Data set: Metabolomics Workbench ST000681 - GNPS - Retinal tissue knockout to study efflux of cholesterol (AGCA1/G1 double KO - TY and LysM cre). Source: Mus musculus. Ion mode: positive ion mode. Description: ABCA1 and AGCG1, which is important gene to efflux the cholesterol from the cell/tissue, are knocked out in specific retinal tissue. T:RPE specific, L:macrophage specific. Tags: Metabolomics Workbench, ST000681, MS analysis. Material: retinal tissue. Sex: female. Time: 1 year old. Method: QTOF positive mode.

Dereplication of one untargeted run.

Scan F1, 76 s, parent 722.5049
{133.086(45) "C6H13O3+",177.113(42) "C8H17O4+",184.074(20),247.207(39) "C17H27O+",291.233(80) "C19H31O2+",335.255(26),449.346(20),520.345(60) "C26H50NO9+",529.328(33),531.254(21),544.338(110),573.398(65) "C31H57O9+ (C6H15NO3 lost)",590.320(79),590.422(280),661.452(150) "C35H65O11+ (C2H7NO lost)",678.478(942) "C35H68NO11+ (C2H4O lost)",705.478(99) "C37H69O12+ (NH3 lost)",722.503(999) "C37H72NO12+ precursor"}
Identity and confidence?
The ion is C37H72NO12+.

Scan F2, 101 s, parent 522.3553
{104.107(25) "C5H14NO+",125.000(11),159.064(28) "C7H11O4+",184.073(511) "C5H15NO4P+",381.302(56),429.325(29),435.169(14),441.322(22),459.151(13),459.249(51),477.213(15),492.333(11),501.342(12),504.348(55),510.354(364),515.174(169),515.413(14),518.323(112),518.372(253),522.356(999) "C26H53NO7P+ precursor"}
Which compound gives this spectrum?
LPC 18:1, C26H52NO7P, [M+H]+; lysophosphatidylcholine by its class-specific fragments.

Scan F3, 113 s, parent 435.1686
{117.010(82),133.088(14),135.020(30) "C4H8O3P+",147.021(71) "C5H8O3P+",151.096(330) "C6H15O4+",159.021(34) "C6H8O3P+",165.031(209) "C5H10O4P+",183.042(303),215.087(18),229.001(668) "C5H11O6P2+",319.285(169),336.129(16),336.313(83),361.096(18),379.106(114) "C15H25O7P2+ (C4H8 lost)",417.164(36),435.168(999) "C19H33O7P2+ precursor"}
Annotation?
Likely formula C19H32O7P2 ([M+H]+, ion C19H33O7P2+). Likely class: Benzene and substituted derivatives.
Structure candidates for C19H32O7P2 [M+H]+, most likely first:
CC(C)(C)c1ccc(OP2OCC(CO)(COP(O)O)CO2)c(C(C)(C)C)c1 (in silico) 20%
not listed 80%

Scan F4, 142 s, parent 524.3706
{86.097(5),104.108(39) "C5H14NO+",125.000(9),184.073(240) "C5H15NO4P+",258.110(7),341.305(14) "C21H41O3+ (C5H14NO4P lost)",342.375(32),447.291(5),506.361(102) "C26H53NO6P+ (H2O lost)",522.705(10),524.371(999) "C26H55NO7P+ precursor"}
Which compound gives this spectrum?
[M+H]+ of LPC 18:0, C26H54NO7P (rule-based lipid annotation).

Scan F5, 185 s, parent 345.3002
{57.073(79),67.057(21),71.086(51) "C5H11+",81.070(23),83.086(28),85.102(28),95.086(26),123.116(39),235.241(25),253.252(270) "C17H33O+ (C3H8O3 lost)",271.265(55),327.289(999) "C20H39O3+ (H2O lost)",328.080(63),345.298(224) "C20H41O4+ precursor"}
What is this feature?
The ion is C20H41O4+. Likely class: Glycerolipids.

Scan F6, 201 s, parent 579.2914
{149.023(909) "C8H5O3+",167.034(47) "C8H7O4+",209.082(32),279.160(108) "C16H23O4+",297.204(24),301.141(999) "C16H22NaO4+",391.285(513) "C24H39O4+ (C8H5NaO4 lost)",478.341(21),478.390(549),579.287(111) "C32H44NaO8+ precursor"}
Annotation?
The ion is C32H44NaO8+. Likely class: Benzene and substituted derivatives.

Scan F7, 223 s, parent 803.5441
{301.140(22),353.189(23),413.265(999) "C24H38NaO4+",414.268(59),415.271(35),505.350(21),541.162(32),595.292(65),597.229(24),636.322(74),651.355(253),653.282(136),653.350(32),668.363(29),668.398(32),693.379(318),693.482(24),740.394(196),803.537(442) "C48H76NaO8+ precursor"}
Identity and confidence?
The ion is C48H76NaO8+. Likely class: Steroids and steroid derivatives.

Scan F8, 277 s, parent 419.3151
{57.073(177),71.087(410),85.102(187),121.030(28),127.149(89) "C9H19+",148.122(24),149.023(999) "C8H5O3+",167.033(64) "C8H7O4+",275.161(55),281.118(35),293.176(154) "C17H25O4+ (C9H18 lost)",419.318(524) "C26H43O4+ precursor"}
What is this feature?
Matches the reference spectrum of Bis(3,5,5-trimethylhexyl) phthalate. Formula C26H42O4, ion [M+H]+, structure CC(CCOC(=O)c1ccccc1C(=O)OCCC(C)CC(C)(C)C)CC(C)(C)C. Alternative with the same formula: Diisononyl phthalate (CC(C)CCCCCCOC(=O)c1ccccc1C(=O)OCCCCCCC(C)C).

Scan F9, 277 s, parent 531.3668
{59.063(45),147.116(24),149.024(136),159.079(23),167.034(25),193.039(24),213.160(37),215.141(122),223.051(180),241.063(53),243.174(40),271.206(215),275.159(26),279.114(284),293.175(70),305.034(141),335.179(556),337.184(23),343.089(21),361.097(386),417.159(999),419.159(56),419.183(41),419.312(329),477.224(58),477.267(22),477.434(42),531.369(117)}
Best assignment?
Not annotated.

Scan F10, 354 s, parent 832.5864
{184.074(264) "C5H15NO4P+",609.484(40),635.495(7),729.588(60),750.535(48) "C47H75O5P+•",776.577(203),829.943(5),832.593(999) "C48H83NO8P+ precursor"}
What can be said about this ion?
phosphatidylcholine; PC 40:7; C48H82NO8P; [M+H]+.

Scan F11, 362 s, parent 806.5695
{86.098(16),125.000(37) "C2H6O4P+",184.073(348) "C5H15NO4P+",184.855(35),184.875(7),184.967(10),185.063(34),185.168(17),478.328(14),496.340(37),550.329(18) "C30H49NO6P+",568.338(9),623.503(15),804.000(123),806.566(999) "C46H81NO8P+ precursor"}
What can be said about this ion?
Lipid: PC 38:6 (C46H80NO8P, [M+H]+).

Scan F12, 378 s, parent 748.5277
{184.073(730) "C5H15NO4P+",185.076(206),186.077(87),203.179(64) "C15H23+",269.226(46) "C20H29+",313.274(232) "C19H37O3+",330.280(40),359.258(676) "C23H35O3+",361.274(999) "C23H37O3+",385.271(43),388.261(631),390.276(425) "C20H41NO4P+",482.265(64) "C25H41NO6P+",484.281(106) "C25H43NO6P+",599.503(927) "C39H67O4+ (C4H8NO3P lost)",607.507(737) "C41H67O3+ (C2H8NO4P lost)",730.514(88) "C43H73NO6P+ (H2O lost)",740.519(100),746.163(74)}
What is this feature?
The ion is C43H75NO7P+. Likely class: Glycerophospholipids.

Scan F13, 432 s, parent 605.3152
{57.073(15),147.117(21),159.080(30) "C11H11O+",193.042(26),205.041(21),213.164(45) "C16H21+",215.143(89) "C15H19O+",223.051(148) "C11H12O3P+",225.067(25),241.062(56),243.174(49) "C17H23O+",271.206(232) "C19H27O+",279.114(382) "C15H20O3P+",281.131(22),287.024(17),297.125(100),305.034(23),335.177(364) "C19H28O3P+",343.086(77),353.189(26),361.096(45),399.149(34),417.159(31),437.127(38),493.191(93),549.254(135),603.390(33),605.315(999) "C33H51O6P2+ precursor"}
Identity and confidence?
Level 3: C33H50O6P2 | [M+H]+ | Bis (2,4-di-tert-butylphenyl) pentaerythritol diphosphite or isomer | CC(C)(C)c1ccc(OP2OCC3(CO2)COP(Oc2ccc(C(C)(C)C)cc2C(C)(C)C)OC3)c(C(C)(C)C)c1

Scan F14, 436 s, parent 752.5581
{203.179(38) "C15H23+",269.227(33) "C20H29+",294.316(36) "C20H40N+",307.300(43) "C21H39O+",330.280(15),361.274(696) "C23H37O3+",392.293(529),466.329(26),484.284(91) "C25H43NO6P+",611.541(333) "C41H71O3+ (C2H8NO4P lost)",734.549(49) "C43H77NO6P+ (H2O lost)",750.158(22),750.550(24),752.559(999) "C43H79NO7P+ precursor"}
What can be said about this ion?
Lipid PE O-38:5 (C43H78NO7P, [M+H]+); chains and positions are not fixed.

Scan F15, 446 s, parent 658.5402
{227.179(27),239.236(20),269.227(21),293.227(87) "C22H29+",311.237(153) "C22H31O+",313.274(999) "C19H37O3+",385.274(186) "C25H37O3+",589.538(118),623.503(310) "C41H67O4+ (H2O + NH3 lost)",641.515(318) "C41H69O5+ (NH3 lost)",653.655(28),658.540(995) "C41H72NO5+ precursor"}
What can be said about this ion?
DG 16:0_22:6, C41H68O5, [M+NH4]+; diacylglycerol by its class-specific fragments.

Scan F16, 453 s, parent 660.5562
{189.163(16),203.178(65) "C15H23+",269.226(86) "C20H29+",287.237(159) "C20H31O+",301.140(165),313.271(121),339.290(750) "C21H39O3+",361.274(167) "C23H37O3+",387.288(69) "C25H39O3+",579.292(20),579.535(62) "C37H71O4+ (C4H3NO lost)",625.518(154) "C41H69O4+ (H2O + NH3 lost)",643.528(373) "C41H71O5+ (NH3 lost)",660.557(999) "C41H74NO5+ precursor"}
Identity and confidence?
Likely formula C41H70O5 ([M+NH4]+, ion C41H74NO5+). Likely class: Glycerolipids.

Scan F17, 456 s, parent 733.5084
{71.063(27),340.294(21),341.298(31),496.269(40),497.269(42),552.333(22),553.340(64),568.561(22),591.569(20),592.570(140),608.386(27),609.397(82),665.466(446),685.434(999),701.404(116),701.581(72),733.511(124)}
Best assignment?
Unassigned.

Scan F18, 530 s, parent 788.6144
{184.072(246) "C5H15NO4P+",313.275(11),383.134(6),413.267(95),439.202(21),464.368(8),495.264(75),551.329(64),565.559(20),583.554(7),603.537(19),607.388(83),663.445(223),663.531(293) "C37H76O7P+ (C7H11NO lost)",663.599(23),663.650(16),788.617(999) "C44H87NO8P+ precursor"}
Annotation?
phosphatidylcholine; PC 36:1; C44H86NO8P; [M+H]+. Only the total of carbons and double bonds is known.

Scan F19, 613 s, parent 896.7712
{239.236(20),293.226(33) "C22H29+",311.236(62) "C22H31O+",313.272(42) "C19H37O3+",551.501(707) "C35H67O4+",623.501(378) "C41H67O4+",879.743(135) "C57H99O6+ (NH3 lost)",884.286(14),893.906(26),896.768(999) "C57H102NO6+ precursor"}
What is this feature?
[M+NH4]+ of TG 54:6, C57H98O6 (rule-based lipid annotation).

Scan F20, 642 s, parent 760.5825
{184.072(292) "C5H15NO4P+",337.221(22),354.257(12),475.295(14),492.404(199) "C30H54NO4+",743.442(8),743.779(8),760.585(999) "C42H83NO8P+ precursor"}
What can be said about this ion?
Level 3: PC 34:1 | C42H82NO8P | [M+H]+.
